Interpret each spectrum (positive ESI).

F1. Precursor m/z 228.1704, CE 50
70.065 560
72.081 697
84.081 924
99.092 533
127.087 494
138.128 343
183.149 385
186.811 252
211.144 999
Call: Composition C11H22N3O2+; not identified further. Estimated probability 0.97. RT = 0.2 min.
Peak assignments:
211.144 = C11H19N2O2+ loss of NH3
183.149 = C10H19N2O+ loss of CH3NO
138.128 = C9H16N+ loss of C2H6N2O2
127.087 = C6H11N2O+ loss of C5H11NO
99.092 = C5H11N2+ loss of C6H11NO2
84.081 = C5H10N+ loss of C6H12N2O2
72.081 = C4H10N+ loss of C7H12N2O2
70.065 = C4H8N+ loss of C7H14N2O2

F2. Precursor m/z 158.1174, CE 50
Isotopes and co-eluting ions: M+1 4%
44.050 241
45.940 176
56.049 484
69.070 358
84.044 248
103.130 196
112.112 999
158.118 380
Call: Ion C8H16NO2+, likely [M+H]+ of C8H15NO2; structure open. Likely class: Carboxylic acids and derivatives. Estimated probability 0.82. RT = 0.1 min.
Peak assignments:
158.118 = C8H16NO2+ (precursor)
112.112 = C7H14N+ loss of CH2O2
84.044 = C4H6NO+ loss of C4H10O
69.070 = C5H9+ loss of C3H7NO2
56.049 = C3H6N+ loss of C5H10O2
44.050 = C2H6N+ loss of C6H10O2
Possible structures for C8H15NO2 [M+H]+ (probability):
2-(ethenylamino)-4-methylpentanoic acid, C=CNC(CC(C)C)C(=O)O (0.15)
2-methyl-4-(2-methylpropyl)-1,3-oxazolidin-5-one, CC(C)CC1NC(C)OC1=O (0.09)
2-(pentylideneamino)propanoic acid, CCCCC=NC(C)C(=O)O (0.06)
C=CNC(C(=O)O)C(C)CC (in silico) (0.05)
not listed (0.65)

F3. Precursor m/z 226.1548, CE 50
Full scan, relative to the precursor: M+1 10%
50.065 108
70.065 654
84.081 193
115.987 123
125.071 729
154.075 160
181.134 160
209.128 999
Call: Ion C11H20N3O2+, likely [M+H]+ of C11H19N3O2; structure open. Likely class: Carboxylic acids and derivatives. Estimated probability 0.82. RT = 0.2 min.
Peak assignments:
209.128 = C11H17N2O2+ loss of NH3
125.071 = C6H9N2O+ loss of C5H11NO
84.081 = C5H10N+ loss of C6H10N2O2
70.065 = C4H8N+ loss of C7H12N2O2
Possible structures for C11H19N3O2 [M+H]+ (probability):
NCCCCC1NC(=O)C2CCCN2C1=O (0.30)
not listed (0.70)

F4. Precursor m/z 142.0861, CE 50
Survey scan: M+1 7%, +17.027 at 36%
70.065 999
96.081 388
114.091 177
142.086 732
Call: Composition C7H12NO2+; not identified further. Estimated probability 1.00. RT = 0.2 min.
Peak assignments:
142.086 = C7H12NO2+ (precursor)
114.091 = C6H12NO+ loss of CO
96.081 = C6H10N+ loss of CH2O2
70.065 = C4H8N+ loss of C3H4O2
Possible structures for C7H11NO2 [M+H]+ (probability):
CC1OC(=O)C2CCCN12 (0.14)
not listed (0.86)

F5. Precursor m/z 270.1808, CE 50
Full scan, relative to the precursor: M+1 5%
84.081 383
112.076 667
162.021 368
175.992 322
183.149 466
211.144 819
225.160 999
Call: Tentative composition C13H24N3O3+. Estimated probability 0.69. RT = 0.2 min.
Peak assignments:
225.160 = C12H21N2O2+ loss of CH3NO
211.144 = C11H19N2O2+ loss of C2H5NO
183.149 = C10H19N2O+ loss of C3H5NO2
112.076 = C6H10NO+ loss of C7H14N2O2
84.081 = C5H10N+ loss of C8H14N2O3

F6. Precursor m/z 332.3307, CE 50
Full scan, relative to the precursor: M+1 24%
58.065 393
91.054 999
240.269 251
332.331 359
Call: [M]+ of C23H42N: Benzyl-dimethyl-tetradecylammonium, CCCCCCCCCCCCCC[N+](C)(C)Cc1ccccc1, or an isomer much like it. Likely class: Benzene and substituted derivatives. Estimated probability 0.97. RT = 0.2 min.
Peak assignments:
332.331 = C23H42N+ (precursor)
240.269 = C16H34N+ loss of C7H8
91.054 = C7H7+
58.065 = C3H8N+
Possible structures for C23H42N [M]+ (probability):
Benzyl-dimethyl-tetradecylammonium, CCCCCCCCCCCCCC[N+](C)(C)Cc1ccccc1 (0.97)
not listed (0.03)

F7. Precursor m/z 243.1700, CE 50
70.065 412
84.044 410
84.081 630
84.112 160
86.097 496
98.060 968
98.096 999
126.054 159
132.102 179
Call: Composition C12H23N2O3+; not identified further. Estimated probability 0.96. RT = 0.2 min.
Peak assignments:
132.102 = C6H14NO2+ loss of C6H9NO
126.054 = C6H8NO2+ loss of C6H15NO
98.096 = C6H12N+ loss of C6H11NO3
98.060 = C5H8NO+ loss of C7H15NO2
86.097 = C5H12N+ loss of C7H11NO3
84.081 = C5H10N+ loss of C7H13NO3
84.044 = C4H6NO+ loss of C8H17NO2
70.065 = C4H8N+ loss of C8H15NO3

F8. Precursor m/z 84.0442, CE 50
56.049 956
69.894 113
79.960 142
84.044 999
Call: Composition C4H6NO+; not identified further. May be an in-source fragment. Estimated probability 0.98. RT = 0.2 min.
Peak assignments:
84.044 = C4H6NO+ (precursor)
56.049 = C3H6N+ loss of CO

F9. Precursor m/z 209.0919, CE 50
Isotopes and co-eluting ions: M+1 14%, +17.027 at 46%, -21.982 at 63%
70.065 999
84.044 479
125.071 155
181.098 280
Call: Composition C10H13N2O3+; not identified further. Likely class: Carboxylic acids and derivatives. Estimated probability 1.00. RT = 0.2 min.
Peak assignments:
181.098 = C9H13N2O2+ loss of CO
125.071 = C6H9N2O+ loss of C4H4O2
84.044 = C4H6NO+ loss of C6H7NO2
70.065 = C4H8N+ loss of C6H5NO3
Possible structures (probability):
1,7-diazatricyclo[7.3.0.03,7]dodecane-2,6,8-trione, O=C1C2CCC(=O)N2C(=O)C2CCCN12 as [M+H]+ (0.21)
Cyclo(Pro-Glu), O=C(O)CCC1NC(=O)C2CCCN2C1=O as [M+H-H2O]+ (0.10)
PyroGlu-Pro, O=C1CCC(C(=O)N2CCCC2C(=O)O)N1 as [M+H-H2O]+ (0.06)
not listed (0.63)

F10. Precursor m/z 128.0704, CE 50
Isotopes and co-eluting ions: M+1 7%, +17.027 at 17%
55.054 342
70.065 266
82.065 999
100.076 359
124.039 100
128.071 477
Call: Composition C6H10NO2+; not identified further. Estimated probability 1.00. RT = 0.2 min.
Peak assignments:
128.071 = C6H10NO2+ (precursor)
100.076 = C5H10NO+ loss of CO
82.065 = C5H8N+ loss of CH2O2
70.065 = C4H8N+ loss of C2H2O2
55.054 = C4H7+ loss of C2H3NO2

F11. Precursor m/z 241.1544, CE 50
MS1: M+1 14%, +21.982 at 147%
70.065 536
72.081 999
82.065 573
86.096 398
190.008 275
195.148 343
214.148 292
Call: Composition C12H21N2O3+; not identified further. Likely class: Carboxylic acids and derivatives. Estimated probability 1.00. RT = 0.2 min.
Peak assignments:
86.096 = C5H12N+ loss of C7H9NO3
82.065 = C5H8N+ loss of C7H13NO3
72.081 = C4H10N+ loss of C8H11NO3
70.065 = C4H8N+ loss of C8H13NO3

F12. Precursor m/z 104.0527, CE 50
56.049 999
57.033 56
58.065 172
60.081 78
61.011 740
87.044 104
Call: Composition C4H10NS+; not identified further. May be an in-source fragment. Estimated probability 1.00. RT = 0.2 min.
Peak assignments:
61.011 = C2H5S+ loss of C2H5N
60.081 = C3H10N+ loss of CS
58.065 = C3H8N+ loss of CH2S
56.049 = C3H6N+ loss of CH4S

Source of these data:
Organism: Escherichia coli
Mass spectrometer: Thermo Orbitrap Exploris 240
Time: 4 h
Strain: clinical isolate
Treatment: untreated growth control
Material: culture supernatant
Title: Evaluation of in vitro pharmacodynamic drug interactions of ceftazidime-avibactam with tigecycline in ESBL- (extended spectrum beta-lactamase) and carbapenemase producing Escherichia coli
